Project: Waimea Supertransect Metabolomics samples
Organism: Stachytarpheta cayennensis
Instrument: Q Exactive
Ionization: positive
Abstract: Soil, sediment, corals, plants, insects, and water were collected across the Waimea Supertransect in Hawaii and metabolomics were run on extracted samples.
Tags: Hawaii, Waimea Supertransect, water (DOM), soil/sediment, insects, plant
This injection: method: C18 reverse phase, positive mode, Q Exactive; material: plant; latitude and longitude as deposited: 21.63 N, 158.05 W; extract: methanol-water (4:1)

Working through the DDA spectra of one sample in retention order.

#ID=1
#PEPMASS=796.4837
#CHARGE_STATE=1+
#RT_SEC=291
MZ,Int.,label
83.050,16.8,C5H7O+
85.029,100.0,C4H5O2+
121.101,11.6,C9H13+
129.055,45.2,C6H9O3+
171.065,16.4,C8H11O4+
177.164,25.9,C13H21+
189.164,12.8,C14H21+
201.164,12.9,C15H21+
259.169,33.5,C17H23O2+
285.185,44.3,C19H25O2+
389.320,16.3,C29H41+
407.331,26.5,C29H43O+
435.325,71.7,C30H43O2+
453.336,78.3,C30H45O3+
//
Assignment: Likely formula C42H66O13 ([M+NH4]+, ion C42H70NO13+). Confidence 0.99.

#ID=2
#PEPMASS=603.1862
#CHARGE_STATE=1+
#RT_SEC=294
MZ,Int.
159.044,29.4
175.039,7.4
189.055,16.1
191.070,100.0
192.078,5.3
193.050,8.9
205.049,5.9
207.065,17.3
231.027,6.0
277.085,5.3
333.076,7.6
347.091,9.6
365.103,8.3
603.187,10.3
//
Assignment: No confident match or formula.

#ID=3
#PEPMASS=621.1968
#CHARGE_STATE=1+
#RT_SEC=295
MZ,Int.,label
147.045,6.6,C9H7O2+
149.060,40.1,C9H9O2+
159.044,18.2,C10H7O2+
175.040,9.3,C10H7O3+
177.055,100.0,C10H9O3+
189.054,10.0,C11H9O3+
191.070,95.8,C11H11O3+
192.078,5.8,
193.049,14.2,C10H9O4+
205.050,7.2,C11H9O4+
207.065,22.6,C11H11O4+
209.081,29.8,C11H13O4+
335.092,5.7,C20H15O5+
603.185,6.2,
//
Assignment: Likely formula C33H32O12 ([M+H]+, ion C33H33O12+). Another ion of the same compound would help confirm this. Confidence 0.82.

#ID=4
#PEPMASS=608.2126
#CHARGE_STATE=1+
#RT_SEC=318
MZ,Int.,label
149.060,13.1,C9H9O2+
173.024,12.5,
205.049,58.8,C11H9O4+
207.066,10.0,C11H11O4+
265.086,18.4,C17H13O3+
293.080,50.0,
321.075,48.9,C19H13O5+
325.106,23.0,
335.092,13.3,C20H15O5+
339.087,8.7,C19H15O6+
353.102,85.8,C20H17O6+
367.115,13.9,
371.112,100.0,C20H19O7+
385.128,53.8,C21H21O7+
//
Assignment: Likely formula C32H30O11 ([M+NH4]+, ion C32H34NO11+). Confidence 0.90.

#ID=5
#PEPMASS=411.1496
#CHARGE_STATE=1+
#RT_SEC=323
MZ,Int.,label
159.044,29.4,C10H7O2+
189.055,51.9,C11H9O3+
191.070,100.0,C11H11O3+
205.049,16.1,C11H9O4+
206.057,7.4,
411.146,6.3,
//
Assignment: Formula only (level 4): ion C16H27O12+; adduct uncertain.

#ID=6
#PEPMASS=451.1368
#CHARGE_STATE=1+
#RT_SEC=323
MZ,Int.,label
189.055,40.3,C11H9O3+
195.102,24.8,C11H15O3+
196.105,20.5,
207.065,21.3,C11H11O4+
217.084,27.0,C11H14NaO3+
229.047,30.8,C11H10NaO4+
231.063,20.6,C11H12NaO4+
243.063,20.6,C12H12NaO4+
244.071,28.7,C12H13NaO4+•
245.078,100.0,C12H14NaO4+
391.115,22.9,C21H20NaO6+ loss of C2H4O2
419.110,52.1,C22H20NaO7+ loss of CH4O
423.141,19.6,C22H24NaO7+ loss of CO
451.137,41.0,precursor
//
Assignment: Likely formula C23H24O8 ([M+Na]+, ion C23H24NaO8+). Confidence 0.92.

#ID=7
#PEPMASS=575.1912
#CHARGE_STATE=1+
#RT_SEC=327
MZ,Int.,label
349.122,14.6,C25H17O2+
377.118,18.1,C26H17O3+ loss of C6H14O7
405.112,16.1,
409.145,14.4,C27H21O4+ loss of C5H10O6
433.108,14.8,
437.138,49.0,C28H21O5+ loss of C4H10O5
465.132,71.5,
467.147,9.8,
483.143,15.1,
493.128,100.0,C30H21O7+ loss of C2H10O3
497.163,28.4,
511.139,27.5,C30H23O8+ loss of C2H8O2
525.154,81.5,C31H25O8+ loss of CH6O2
543.165,41.9,C31H27O9+ loss of CH4O
//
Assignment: Likely formula C32H30O10 ([M+H]+, ion C32H31O10+). Confidence 0.92.

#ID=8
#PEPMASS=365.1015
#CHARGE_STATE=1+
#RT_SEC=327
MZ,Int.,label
175.039,17.6,C10H7O3+ loss of C11H10O3
190.062,100.0,C11H10O3+•
261.091,39.5,C18H13O2+ loss of C3H4O4
277.086,22.4,C18H13O3+ loss of C3H4O3
289.086,32.2,C19H13O3+ loss of C2H4O3
293.117,23.8,C19H17O3+ loss of C2O3
305.080,21.3,
319.096,26.2,C20H15O4+ loss of CH2O2
320.105,16.3,C20H16O4+•
322.083,15.1,C19H14O5+•
333.076,15.1,C20H13O5+ loss of CH4O
337.107,99.4,C20H17O5+ loss of CO
347.092,21.6,C21H15O5+ loss of H2O
365.102,52.8,precursor
//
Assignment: Ion formula C21H17O6+; adduct and structure open. Confidence 0.93.

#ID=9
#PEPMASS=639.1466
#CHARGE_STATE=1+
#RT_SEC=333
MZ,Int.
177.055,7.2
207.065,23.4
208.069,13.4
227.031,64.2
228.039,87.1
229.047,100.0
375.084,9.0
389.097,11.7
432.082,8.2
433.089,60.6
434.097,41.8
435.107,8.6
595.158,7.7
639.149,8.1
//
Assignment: Unassigned.

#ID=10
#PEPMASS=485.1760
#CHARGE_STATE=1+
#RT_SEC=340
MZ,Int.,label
159.044,8.0,C10H7O2+
161.018,8.3,
163.075,8.1,C10H11O2+
191.070,37.6,C11H11O3+
199.036,36.9,C10H8NaO3+
213.053,14.3,C11H10NaO3+
217.083,13.6,C11H14NaO3+
231.063,85.7,C11H12NaO4+
231.097,12.6,
245.078,55.7,C12H14NaO4+
263.089,38.7,C12H16NaO5+
343.150,5.9,
405.151,13.0,
485.178,100.0,precursor
//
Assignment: Likely formula C24H30O9 ([M+Na]+, ion C24H30NaO9+). Confidence 0.94.

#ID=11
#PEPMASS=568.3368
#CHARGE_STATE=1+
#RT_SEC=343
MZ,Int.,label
79.055,5.7,C6H7+
81.070,10.7,C6H9+
86.097,36.6,C5H12N+
95.086,12.5,C7H11+
107.086,5.6,C8H11+
109.102,6.8,C8H13+
146.982,100.0,C2H5NaO4P+
219.931,5.8,
363.290,31.3,C23H39O3+
385.271,10.2,
509.263,72.1,C25H43NaO7P+ loss of C3H9N
568.336,27.4,precursor
//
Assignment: Lipid LPC 20:3 (C28H52NO7P, [M+Na]+); chains and positions are not fixed. Confidence 0.93.

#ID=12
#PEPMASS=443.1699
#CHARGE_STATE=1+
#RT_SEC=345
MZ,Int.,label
159.044,25.3,C10H7O2+
175.039,6.8,C10H7O3+
189.054,21.7,C11H9O3+
190.062,27.3,C11H10O3+•
191.070,100.0,C11H11O3+
207.065,24.0,C11H11O4+
235.096,18.5,C13H15O4+
347.091,4.6,C21H15O5+ loss of C3H12O3
365.102,20.3,C21H17O6+ loss of C3H10O2
397.128,29.0,C22H21O7+ loss of C2H6O
//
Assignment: Likely formula C24H26O8 ([M+H]+, ion C24H27O8+). Confidence 0.79.

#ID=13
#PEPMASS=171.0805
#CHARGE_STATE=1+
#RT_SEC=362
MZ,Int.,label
88.953,64.4,
89.071,8.2,
106.963,13.7,
115.054,6.5,C9H7+ loss of C3H4O
128.062,70.6,C10H8+•
141.070,4.4,C11H9+ loss of CH2O
143.086,100.0,C11H11+ loss of CO
145.065,7.2,C10H9O+ loss of C2H2
161.096,5.2,
171.080,83.8,precursor
//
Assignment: Ion formula C12H11O+; adduct and structure open. Confidence 1.00.

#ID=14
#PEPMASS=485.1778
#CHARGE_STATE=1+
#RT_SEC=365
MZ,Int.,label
191.070,46.7,C11H11O3+
199.037,42.0,C10H8NaO3+
213.052,18.3,C11H10NaO3+
215.068,16.7,C11H12NaO3+
217.084,20.0,C11H14NaO3+
231.063,100.0,C11H12NaO4+
231.098,10.9,
245.078,70.4,C12H14NaO4+
247.094,47.7,C12H16NaO4+
261.073,15.6,C12H14NaO5+
263.088,52.0,
313.273,21.9,
405.150,13.3,
485.178,85.9,precursor
//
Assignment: Likely formula C24H30O9 ([M+Na]+, ion C24H30NaO9+). Confidence 0.96.

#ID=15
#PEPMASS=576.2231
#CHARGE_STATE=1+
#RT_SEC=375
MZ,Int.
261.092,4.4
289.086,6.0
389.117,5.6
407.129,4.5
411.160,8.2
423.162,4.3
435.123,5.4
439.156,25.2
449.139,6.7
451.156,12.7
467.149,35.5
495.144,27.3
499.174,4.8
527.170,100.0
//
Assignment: Not annotated.

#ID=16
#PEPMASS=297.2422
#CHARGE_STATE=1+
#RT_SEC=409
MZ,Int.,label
79.055,9.2,C6H7+
81.070,87.4,C6H9+
85.102,15.1,C6H13+
93.070,11.3,C7H9+
95.086,100.0,C7H11+
107.086,11.0,C8H11+ loss of C10H22O3
109.101,95.0,C8H13+ loss of C10H20O3
113.096,10.6,C7H13O+ loss of C11H20O2
121.101,10.7,C9H13+ loss of C9H20O3
123.117,26.8,C9H15+ loss of C9H18O3
155.106,12.9,C9H15O2+ loss of C9H18O
232.928,37.7,
250.938,14.2,
279.232,42.9,C18H31O2+ loss of H2O
//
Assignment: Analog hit: FA 18:2 | [M+H-H2O]+ | delta +34.0055 | +H2O2. That gives C18H33O3+. The formula is firmer than the structure.
